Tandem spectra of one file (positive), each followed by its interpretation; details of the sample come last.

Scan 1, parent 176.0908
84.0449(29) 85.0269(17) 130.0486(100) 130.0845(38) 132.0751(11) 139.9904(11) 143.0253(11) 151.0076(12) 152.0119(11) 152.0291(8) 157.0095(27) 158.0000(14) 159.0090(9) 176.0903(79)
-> Ion C7H14NO4+, likely [M+H]+ of C7H13NO4; structure open. Class: Carboxylic acids and derivatives. tR 0.5 min.
Candidates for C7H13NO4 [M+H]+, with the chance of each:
- Poly(gamma-ethyl L-glutamate), CCOC(=O)CCC(N)C(=O)O (46%)
- not listed (54%)
Annotated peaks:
- 176.0903 C7H14NO4+ precursor
- 130.0845 C6H12NO2+
- 130.0486 C5H8NO3+
- 85.0269 C4H5O2+
- 84.0449 C4H6NO+

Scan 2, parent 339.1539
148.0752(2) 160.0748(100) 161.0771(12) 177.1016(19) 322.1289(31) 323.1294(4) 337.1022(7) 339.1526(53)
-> Ion C16H23N2O6+, likely [M+H]+ of C16H22N2O6; structure open. tR 0.5 min.
Candidates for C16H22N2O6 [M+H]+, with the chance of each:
- NCCc1c[nH]c2ccc(OC3OC(CO)C(O)C(O)C3O)cc12 (in silico) (9%)
- NCCc1cn(C2CC(O)C(O)C(O)(CO)O2)c2ccc(O)cc12 (3%)
- NCCc1c[nH]c2cc(OC3OC(CO)C(O)C(O)C3O)ccc12 (in silico) (3%)
- not listed (85%)
Annotated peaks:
- 339.1526 C16H23N2O6+ precursor
- 322.1289 C16H20NO6+
- 177.1016 C10H13N2O+
- 160.0748 C10H10NO+

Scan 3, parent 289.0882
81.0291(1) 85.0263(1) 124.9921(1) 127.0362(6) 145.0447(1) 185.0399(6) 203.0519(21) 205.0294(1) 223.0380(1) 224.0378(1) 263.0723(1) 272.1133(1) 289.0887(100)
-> Ion C10H18NaO8+, likely [M+Na]+ of C10H18O8; structure open. Class: Organooxygen compounds. tR 0.6 min.
Candidates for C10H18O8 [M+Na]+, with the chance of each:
- CC(C)(OC1OC(CO)C(O)C(O)C1O)C(=O)O (46%)
- CC(C)(O)C(=O)OC1OC(CO)C(O)C(O)C1O (in silico) (4%)
- not listed (50%)
Annotated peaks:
- 289.0887 C10H18NaO8+ precursor
- 205.0294 C5H10NaO7+
- 185.0399 C6H10NaO5+
- 127.0362 C4H8NaO3+

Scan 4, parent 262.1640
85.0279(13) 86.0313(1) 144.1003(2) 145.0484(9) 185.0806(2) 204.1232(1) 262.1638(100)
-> CAR 5:0;O, C12H23NO5, [M+H]+; acylcarnitine by its class-specific fragments. tR 0.6 min.
Annotated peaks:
- 262.1638 C12H24NO5+ precursor
- 204.1232 C9H18NO4+
- 185.0806 C9H13O4+
- 145.0484 C6H9O4+
- 144.1003 C7H14NO2+
- 85.0279 C4H5O2+

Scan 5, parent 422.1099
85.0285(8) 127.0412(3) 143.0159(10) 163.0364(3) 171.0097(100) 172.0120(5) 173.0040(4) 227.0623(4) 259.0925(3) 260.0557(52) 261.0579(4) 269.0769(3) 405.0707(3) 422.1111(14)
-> Ion C16H24NO10S+, likely [M+H]+ of C16H23NO10S; structure open. tR 0.7 min.
Annotated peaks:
- 260.0557 C10H14NO5S+
- 171.0097 C7H7O3S+
- 143.0159 C6H7O2S+
- 85.0285 C4H5O2+

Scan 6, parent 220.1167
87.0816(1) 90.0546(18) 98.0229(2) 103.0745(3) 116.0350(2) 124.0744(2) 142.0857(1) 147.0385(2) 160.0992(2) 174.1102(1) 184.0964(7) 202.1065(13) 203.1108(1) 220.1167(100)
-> [M+H]+, C9H17NO5, CC(C)(CO)C(O)C(=O)NCCC(=O)O, pantothenic acid [level 2]. Belongs to Organic oxygen compounds / Organooxygen compounds. tR 1.1 min.
Annotated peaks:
- 220.1167 C9H18NO5+ precursor
- 202.1065 C9H16NO4+
- 184.0964 C9H14NO3+
- 174.1102 C8H16NO3+
- 142.0857 C7H12NO2+
- 124.0744 C7H10NO+
- 103.0745 C5H11O2+
- 98.0229 C4H4NO2+
- 90.0546 C3H8NO2+

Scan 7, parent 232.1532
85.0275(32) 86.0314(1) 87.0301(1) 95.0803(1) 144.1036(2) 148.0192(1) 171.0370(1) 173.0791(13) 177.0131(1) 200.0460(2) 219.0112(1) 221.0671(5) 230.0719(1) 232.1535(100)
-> The ion is C11H22NO4+. tR 1.1 min.
Annotated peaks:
- 232.1535 C11H22NO4+ precursor
- 173.0791 C8H13O4+
- 85.0275 C4H5O2+

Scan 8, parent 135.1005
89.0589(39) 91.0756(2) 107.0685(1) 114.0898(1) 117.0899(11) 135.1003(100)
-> Ion C6H15O3+, likely [M+H]+ of C6H14O3; structure open. tR 1.3 min.
Candidates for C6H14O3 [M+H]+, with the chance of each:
- 2-(2-Ethoxyethoxy)ethanol, CCOCCOCCO (29%)
- not listed (71%)
Annotated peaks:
- 135.1003 C6H15O3+ precursor
- 117.0899 C6H13O2+
- 91.0756 C4H11O2+
- 89.0589 C4H9O2+

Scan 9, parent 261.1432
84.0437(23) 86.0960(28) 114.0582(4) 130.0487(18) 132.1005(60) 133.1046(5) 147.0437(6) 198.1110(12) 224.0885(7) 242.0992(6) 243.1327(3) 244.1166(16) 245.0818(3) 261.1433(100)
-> C11H20N2O5, [M+H]+: gamma-Glutamylleucine or an isomer (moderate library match). CC(C)CC(NC(=O)CCC(N)C(=O)O)C(=O)O. Compound class: Organic acids and derivatives > Carboxylic acids and derivatives. tR 1.4 min.
Annotated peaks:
- 261.1433 C11H21N2O5+ precursor
- 244.1166 C11H18NO5+
- 243.1327 C11H19N2O4+
- 198.1110 C10H16NO3+
- 132.1005 C6H14NO2+
- 130.0487 C5H8NO3+
- 86.0960 C5H12N+
- 84.0437 C4H6NO+

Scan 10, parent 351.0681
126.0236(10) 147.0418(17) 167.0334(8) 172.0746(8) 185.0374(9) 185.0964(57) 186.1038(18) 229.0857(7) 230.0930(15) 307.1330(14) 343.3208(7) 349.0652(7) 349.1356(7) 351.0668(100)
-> No confident match or formula. tR 1.4 min.

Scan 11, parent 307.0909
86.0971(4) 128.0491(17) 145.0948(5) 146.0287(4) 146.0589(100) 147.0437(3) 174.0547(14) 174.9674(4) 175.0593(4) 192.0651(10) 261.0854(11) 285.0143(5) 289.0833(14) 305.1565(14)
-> Ion formula probably C14H15N2O6+. Class: Carboxylic acids and derivatives. tR 1.5 min.
Candidates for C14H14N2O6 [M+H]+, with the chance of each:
- 2-oxindole-3-acetyl-aspartic acid, O=C(O)CC(NC(=O)CC1C(=O)Nc2ccccc21)C(=O)O (38%)
- not listed (62%)
Annotated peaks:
- 261.0854 C13H13N2O4+
- 192.0651 C10H10NO3+
- 174.0547 C10H8NO2+
- 146.0589 C9H8NO+
- 128.0491 C9H6N+

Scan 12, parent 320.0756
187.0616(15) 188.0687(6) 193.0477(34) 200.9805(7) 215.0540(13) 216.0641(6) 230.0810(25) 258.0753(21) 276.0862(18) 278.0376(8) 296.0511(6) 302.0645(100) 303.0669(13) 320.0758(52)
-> Ion C15H14NO7+, likely [M+H]+ of C15H13NO7; structure open. tR 1.7 min.
Annotated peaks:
- 320.0758 C15H14NO7+ precursor
- 302.0645 C15H12NO6+
- 276.0862 C14H14NO5+
- 258.0753 C14H12NO4+
- 230.0810 C13H12NO3+
- 216.0641 C12H10NO3+
- 215.0540 C9H11O6+
- 193.0477 C10H9O4+
- 188.0687 C11H10NO2+

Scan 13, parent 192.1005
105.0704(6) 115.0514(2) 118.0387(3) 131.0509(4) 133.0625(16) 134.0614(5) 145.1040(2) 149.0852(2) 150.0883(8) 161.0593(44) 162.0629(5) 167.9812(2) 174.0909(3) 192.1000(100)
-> The ion is C11H14NO2+. tR 1.8 min.
Annotated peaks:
- 192.1000 C11H14NO2+ precursor
- 174.0909 C11H12NO+
- 161.0593 C10H9O2+
- 133.0625 C9H9O+
- 105.0704 C8H9+

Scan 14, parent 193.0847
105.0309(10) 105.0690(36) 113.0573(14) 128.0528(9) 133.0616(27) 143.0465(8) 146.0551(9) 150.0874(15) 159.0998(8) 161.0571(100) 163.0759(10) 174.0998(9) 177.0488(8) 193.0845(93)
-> Ion C11H13O3+, likely [M+H]+ of C11H12O3; structure open. tR 1.8 min.
Candidates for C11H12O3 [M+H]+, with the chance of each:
- methyl 4-methoxycinnamate, COC(=O)C=Cc1ccc(OC)cc1 (38%)
- C=C(C)C=Cc1occc1C(=O)OC (in silico) (4%)
- not listed (58%)
Annotated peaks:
- 193.0845 C11H13O3+ precursor
- 161.0571 C10H9O2+
- 105.0690 C8H9+

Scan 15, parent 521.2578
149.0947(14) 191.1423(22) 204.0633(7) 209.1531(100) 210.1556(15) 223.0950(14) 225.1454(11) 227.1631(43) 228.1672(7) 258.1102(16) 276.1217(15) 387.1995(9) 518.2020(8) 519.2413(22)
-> Ion C24H41O12+, likely [M+H]+ of C24H40O12; structure open. Class: Fatty Acyls. tR 2.1 min.
Annotated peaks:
- 387.1995 C19H31O8+
- 227.1631 C13H23O3+
- 225.1454 C13H21O3+
- 223.0950 C12H15O4+
- 209.1531 C13H21O2+
- 191.1423 C13H19O+
- 149.0947 C10H13O+

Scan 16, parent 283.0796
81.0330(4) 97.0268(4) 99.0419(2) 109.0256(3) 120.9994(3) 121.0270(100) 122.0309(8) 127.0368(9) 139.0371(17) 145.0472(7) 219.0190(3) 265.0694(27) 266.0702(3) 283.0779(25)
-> The ion is C13H15O7+. tR 2.2 min.
Annotated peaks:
- 283.0779 C13H15O7+ precursor
- 265.0694 C13H13O6+
- 145.0472 C6H9O4+
- 139.0371 C7H7O3+
- 127.0368 C6H7O3+
- 121.0270 C7H5O2+
- 81.0330 C5H5O+

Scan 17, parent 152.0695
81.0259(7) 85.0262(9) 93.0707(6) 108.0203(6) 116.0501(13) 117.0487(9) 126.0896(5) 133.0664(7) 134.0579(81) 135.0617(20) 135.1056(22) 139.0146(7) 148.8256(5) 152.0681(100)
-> Ion C8H10NO2+, likely [M+H]+ of C8H9NO2; structure open. tR 2.6 min.
Annotated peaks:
- 152.0681 C8H10NO2+ precursor
- 134.0579 C8H8NO+
- 116.0501 C8H6N+

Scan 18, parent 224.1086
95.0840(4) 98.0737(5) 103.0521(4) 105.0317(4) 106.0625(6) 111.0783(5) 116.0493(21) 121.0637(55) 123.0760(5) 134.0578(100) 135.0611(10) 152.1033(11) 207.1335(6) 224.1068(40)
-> The ion is C12H18NOS+. tR 2.7 min.
Candidates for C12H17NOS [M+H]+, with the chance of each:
- S-butyl 2-(methylamino)benzenecarbothioate, CCCCSC(=O)c1ccccc1NC (11%)
- not listed (89%)
Annotated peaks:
- 224.1068 C12H18NOS+ precursor
- 134.0578 C8H8NO+
- 121.0637 C8H9O+
- 116.0493 C8H6N+
- 111.0783 C7H11O+
- 105.0317 C7H5O+
- 103.0521 C8H7+
- 95.0840 C7H11+

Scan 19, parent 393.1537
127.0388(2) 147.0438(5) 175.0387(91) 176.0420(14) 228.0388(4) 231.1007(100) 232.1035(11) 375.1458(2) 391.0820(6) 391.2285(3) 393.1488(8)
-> Ion C20H25O8+, likely [M+H]+ of C20H24O8; structure open. Class: Coumarins and derivatives. tR 2.9 min.
Candidates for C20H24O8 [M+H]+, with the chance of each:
- CC(C)=CCc1cc2ccc(=O)oc2cc1OC1OC(CO)C(O)C(O)C1O (14%)
- CC(C)=CCc1c(OC2(O)C(CO)OCC(O)C2O)ccc2ccc(=O)oc12 (7%)
- CC(C)=CCc1ccc2oc(=O)c(OC3OC(CO)C(O)C(O)C3O)cc2c1 (5%)
- CC(C)=CCc1c(OC2OC(CO)C(O)C(O)C2O)ccc2ccc(=O)oc12 (4%)
- not listed (70%)
Annotated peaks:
- 393.1488 C20H25O8+ precursor
- 231.1007 C14H15O3+
- 175.0387 C10H7O3+
- 147.0438 C9H7O2+

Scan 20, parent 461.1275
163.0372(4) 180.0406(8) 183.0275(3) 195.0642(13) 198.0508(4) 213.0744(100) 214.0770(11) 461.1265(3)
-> The ion is C19H25O13+. Class: Organooxygen compounds. tR 2.9 min.
Annotated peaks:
- 461.1265 C19H25O13+ precursor
- 213.0744 C10H13O5+
- 195.0642 C10H11O4+

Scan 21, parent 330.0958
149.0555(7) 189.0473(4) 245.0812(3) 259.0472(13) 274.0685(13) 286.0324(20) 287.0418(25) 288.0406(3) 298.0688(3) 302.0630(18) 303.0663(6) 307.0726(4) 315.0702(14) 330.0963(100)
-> Ion C17H16NO6+, likely [M+H]+ of C17H15NO6; structure open. tR 2.9 min.
Annotated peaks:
- 330.0963 C17H16NO6+ precursor
- 302.0630 C15H12NO6+
- 298.0688 C16H12NO5+
- 286.0324 C14H8NO6+
- 274.0685 C14H12NO5+

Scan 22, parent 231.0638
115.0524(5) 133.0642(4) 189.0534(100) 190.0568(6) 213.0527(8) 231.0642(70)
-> Ion C13H11O4+, likely [M+H]+ of C13H10O4; structure open. tR 3.0 min.
Candidates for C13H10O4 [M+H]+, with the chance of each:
- 7-hydroxy-6-(3-oxobut-1-en-1-yl)-2H-chromen-2-one, CC(=O)C=Cc1cc2ccc(=O)oc2cc1O (30%)
- 7-hydroxy-3-[(E)-3-oxobut-1-enyl]chromen-2-one, CC(=O)C=Cc1cc2ccc(O)cc2oc1=O (5%)
- not listed (65%)
Annotated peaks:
- 231.0642 C13H11O4+ precursor
- 213.0527 C13H9O3+
- 189.0534 C11H9O3+
- 115.0524 C9H7+

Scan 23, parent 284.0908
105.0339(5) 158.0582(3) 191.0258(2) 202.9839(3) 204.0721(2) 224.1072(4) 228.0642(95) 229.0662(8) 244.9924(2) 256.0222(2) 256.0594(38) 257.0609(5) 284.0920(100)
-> The ion is C16H14NO4+. tR 3.0 min.
Annotated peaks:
- 284.0920 C16H14NO4+ precursor
- 256.0594 C14H10NO4+
- 228.0642 C13H10NO3+
- 105.0339 C7H5O+

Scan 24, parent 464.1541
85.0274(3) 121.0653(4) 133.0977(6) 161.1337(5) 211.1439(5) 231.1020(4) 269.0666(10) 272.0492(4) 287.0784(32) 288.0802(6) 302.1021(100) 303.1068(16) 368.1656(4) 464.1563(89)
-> Ion C22H26NO10+, likely [M+H]+ of C22H25NO10; structure open. Class: Quinolines and derivatives. tR 3.1 min.
Annotated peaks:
- 464.1563 C22H26NO10+ precursor
- 302.1021 C16H16NO5+

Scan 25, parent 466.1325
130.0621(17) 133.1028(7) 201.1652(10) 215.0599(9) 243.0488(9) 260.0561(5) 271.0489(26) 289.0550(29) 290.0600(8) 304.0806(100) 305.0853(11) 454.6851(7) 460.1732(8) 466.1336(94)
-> Ion C21H24NO11+, likely [M+H]+ of C21H23NO11; structure open. Class: Quinolines and derivatives. tR 3.2 min.
Annotated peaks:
- 466.1336 C21H24NO11+ precursor
- 304.0806 C15H14NO6+
- 289.0550 C11H13O9+
- 243.0488 C10H11O7+

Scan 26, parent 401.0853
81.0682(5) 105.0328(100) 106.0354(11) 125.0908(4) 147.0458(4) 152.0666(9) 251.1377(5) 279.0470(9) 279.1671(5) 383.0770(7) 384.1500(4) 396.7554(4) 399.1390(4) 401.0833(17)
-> The ion is C20H17O9+. Another ion of the same compound would help confirm this. tR 3.2 min.
Annotated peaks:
- 401.0833 C20H17O9+ precursor
- 279.0470 C13H11O7+
- 105.0328 C7H5O+
- 81.0682 C6H9+

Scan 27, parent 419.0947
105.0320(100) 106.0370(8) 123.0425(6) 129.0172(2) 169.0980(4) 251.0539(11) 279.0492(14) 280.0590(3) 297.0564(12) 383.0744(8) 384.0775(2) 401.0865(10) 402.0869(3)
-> The ion is C20H19O10+. Class: Organooxygen compounds. tR 3.2 min.
Annotated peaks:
- 401.0865 C20H17O9+
- 383.0744 C20H15O8+
- 297.0564 C13H13O8+
- 279.0492 C13H11O7+
- 251.0539 C12H11O6+
- 123.0425 C7H7O2+
- 105.0320 C7H5O+

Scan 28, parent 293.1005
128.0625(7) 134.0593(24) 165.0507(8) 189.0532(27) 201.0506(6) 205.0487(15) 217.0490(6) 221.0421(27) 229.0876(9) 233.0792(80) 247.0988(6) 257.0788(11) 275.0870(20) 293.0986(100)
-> Ion C15H17O6+, likely [M+H]+ of C15H16O6; structure open. Class: Coumarins and derivatives. tR 3.3 min.
Candidates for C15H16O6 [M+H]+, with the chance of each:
- Grandmarin, COc1cc2c(c3oc(=O)ccc13)C(O)C(O)C(C)(C)O2 (31%)
- not listed (69%)
Annotated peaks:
- 293.0986 C15H17O6+ precursor
- 275.0870 C15H15O5+
- 257.0788 C15H13O4+
- 233.0792 C13H13O4+
- 221.0421 C11H9O5+
- 217.0490 C12H9O4+
- 205.0487 C11H9O4+
- 189.0532 C11H9O3+

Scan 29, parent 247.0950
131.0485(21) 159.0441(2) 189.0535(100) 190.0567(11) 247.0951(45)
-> The ion is C14H15O4+. Class: Coumarins and derivatives. tR 3.7 min.
Annotated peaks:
- 247.0951 C14H15O4+ precursor
- 189.0535 C11H9O3+
- 131.0485 C9H7O+

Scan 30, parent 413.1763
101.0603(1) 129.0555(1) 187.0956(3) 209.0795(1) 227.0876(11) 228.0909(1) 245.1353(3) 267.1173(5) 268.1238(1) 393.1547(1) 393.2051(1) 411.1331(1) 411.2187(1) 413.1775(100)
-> Ion C18H30NaO9+, likely [M+Na]+ of C18H30O9; structure open. tR 3.8 min.
Annotated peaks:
- 413.1775 C18H30NaO9+ precursor
- 267.1173 C12H20NaO5+
- 227.0876 C9H16NaO5+
- 209.0795 C11H13O4+
- 187.0956 C9H15O4+
- 101.0603 C5H9O2+

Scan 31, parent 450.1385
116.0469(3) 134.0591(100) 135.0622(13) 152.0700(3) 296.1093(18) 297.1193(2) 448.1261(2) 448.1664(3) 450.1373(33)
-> Ion C21H24NO10+, likely [M+H]+ of C21H23NO10; structure open. tR 3.8 min.
Annotated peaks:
- 450.1373 C21H24NO10+ precursor
- 296.1093 C14H18NO6+
- 134.0591 C8H8NO+

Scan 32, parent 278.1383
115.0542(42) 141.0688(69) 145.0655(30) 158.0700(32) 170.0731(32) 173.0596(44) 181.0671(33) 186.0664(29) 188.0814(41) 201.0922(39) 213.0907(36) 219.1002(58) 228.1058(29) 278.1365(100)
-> The ion is C15H20NO4+. tR 3.8 min.
Annotated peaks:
- 278.1365 C15H20NO4+ precursor
- 219.1002 C13H15O3+
- 213.0907 C14H13O2+
- 173.0596 C11H9O2+
- 141.0688 C11H9+
- 115.0542 C9H7+

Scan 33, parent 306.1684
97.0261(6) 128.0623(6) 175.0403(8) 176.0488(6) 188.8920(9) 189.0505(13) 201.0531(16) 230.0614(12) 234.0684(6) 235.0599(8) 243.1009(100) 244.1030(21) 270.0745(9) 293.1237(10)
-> The ion is C17H24NO4+. tR 3.9 min.
Annotated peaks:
- 243.1009 C15H15O3+

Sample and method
Species: Citrus sinensis
MS platform: maXis 4G
Preparation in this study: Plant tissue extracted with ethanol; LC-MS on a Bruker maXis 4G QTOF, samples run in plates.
Strain: Valencia
Material: Leaf
Genotype: rootstock: Swingle
Hlb disease rating: 5
Study: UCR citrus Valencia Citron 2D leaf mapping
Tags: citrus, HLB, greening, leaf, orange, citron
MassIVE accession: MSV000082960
